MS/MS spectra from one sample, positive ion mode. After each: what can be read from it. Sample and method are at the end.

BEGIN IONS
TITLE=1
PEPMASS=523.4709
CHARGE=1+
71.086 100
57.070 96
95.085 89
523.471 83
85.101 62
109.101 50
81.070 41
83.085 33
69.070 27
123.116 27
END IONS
Composition C33H63O4+; not identified further. Likely class: Glycerolipids. (p = 1.00). It comes off at 24.2 min. CE 27.5.
Annotated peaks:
- m/z 57.070 C4H9+
- m/z 69.070 C5H9+
- m/z 71.086 C5H11+
- m/z 81.070 C6H9+
- m/z 83.085 C6H11+
- m/z 85.101 C6H13+
- m/z 95.085 C7H11+
- m/z 109.101 C8H13+
- m/z 123.116 C9H15+
- m/z 523.471 C33H63O4+ precursor

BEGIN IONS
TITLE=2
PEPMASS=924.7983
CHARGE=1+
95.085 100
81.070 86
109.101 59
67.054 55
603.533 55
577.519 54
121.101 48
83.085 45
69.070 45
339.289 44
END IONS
Level 3: TG 56:6 | C59H102O6 | [M+NH4]+. It comes off at 24.3 min. CE 27.5.
Annotated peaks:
- m/z 67.054 C5H7+
- m/z 69.070 C5H9+
- m/z 81.070 C6H9+
- m/z 83.085 C6H11+
- m/z 95.085 C7H11+
- m/z 109.101 C8H13+
- m/z 121.101 C9H13+
- m/z 339.289 C21H39O3+
- m/z 577.519 C37H69O4+
- m/z 603.533 C39H71O4+

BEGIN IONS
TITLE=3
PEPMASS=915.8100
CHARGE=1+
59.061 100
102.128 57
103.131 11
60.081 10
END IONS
Composition C57H107N2O6+; not identified further. Another ion of the same compound would help confirm this. (p = 0.94). It comes off at 24.3 min. CE 27.5.
Annotated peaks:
- m/z 59.061 C2H7N2+
- m/z 60.081 C3H10N+
- m/z 102.128 C6H16N+

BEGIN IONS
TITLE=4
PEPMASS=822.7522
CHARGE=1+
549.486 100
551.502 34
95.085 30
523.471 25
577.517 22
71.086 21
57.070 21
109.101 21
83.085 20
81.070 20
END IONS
Lipid: TG 48:1 (C51H96O6, [M+NH4]+). It comes off at 24.2 min. CE 27.5.
Annotated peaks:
- m/z 57.070 C4H9+
- m/z 71.086 C5H11+
- m/z 81.070 C6H9+
- m/z 83.085 C6H11+
- m/z 95.085 C7H11+
- m/z 109.101 C8H13+
- m/z 523.471 C33H63O4+
- m/z 549.486 C35H65O4+
- m/z 551.502 C35H67O4+
- m/z 577.517 C37H69O4+

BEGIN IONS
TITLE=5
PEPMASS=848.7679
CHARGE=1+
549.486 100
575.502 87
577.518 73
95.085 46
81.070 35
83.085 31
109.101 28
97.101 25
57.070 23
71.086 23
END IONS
Lipid: TG 50:2 (C53H98O6, [M+NH4]+). It comes off at 24.3 min. CE 27.5.
Annotated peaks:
- m/z 57.070 C4H9+
- m/z 71.086 C5H11+
- m/z 81.070 C6H9+
- m/z 83.085 C6H11+
- m/z 95.085 C7H11+
- m/z 97.101 C7H13+
- m/z 109.101 C8H13+
- m/z 549.486 C35H65O4+
- m/z 575.502 C37H67O4+
- m/z 577.518 C37H69O4+

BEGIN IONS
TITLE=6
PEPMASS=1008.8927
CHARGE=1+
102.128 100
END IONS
Composition C65H118NO6+; not identified further. (p = 0.95). It comes off at 24.2 min. CE 27.5.

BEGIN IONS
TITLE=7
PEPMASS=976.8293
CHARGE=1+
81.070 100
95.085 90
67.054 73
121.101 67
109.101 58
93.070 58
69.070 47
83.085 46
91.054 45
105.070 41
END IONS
Composition C63H110NO6+; not identified further. (p = 0.99). It comes off at 24.3 min. CE 27.5.
Annotated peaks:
- m/z 67.054 C5H7+
- m/z 69.070 C5H9+
- m/z 81.070 C6H9+
- m/z 83.085 C6H11+
- m/z 91.054 C7H7+
- m/z 93.070 C7H9+
- m/z 95.085 C7H11+
- m/z 105.070 C8H9+
- m/z 109.101 C8H13+
- m/z 121.101 C9H13+

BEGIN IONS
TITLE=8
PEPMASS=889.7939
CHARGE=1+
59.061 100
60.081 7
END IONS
Composition C55H105N2O6+; not identified further. Another ion of the same compound would help confirm this. (p = 0.94). It comes off at 24.2 min. CE 27.5.
Annotated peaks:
- m/z 59.061 C2H7N2+
- m/z 60.081 C3H10N+

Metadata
MS platform: Thermo Q Exactive Orbitrap
Sample metadata: run type: pooled QC; method: positive mode; genotype: CHCHD10 S55L Het; treatment: Control Diet; sample source: Heart; material: Heart
Title: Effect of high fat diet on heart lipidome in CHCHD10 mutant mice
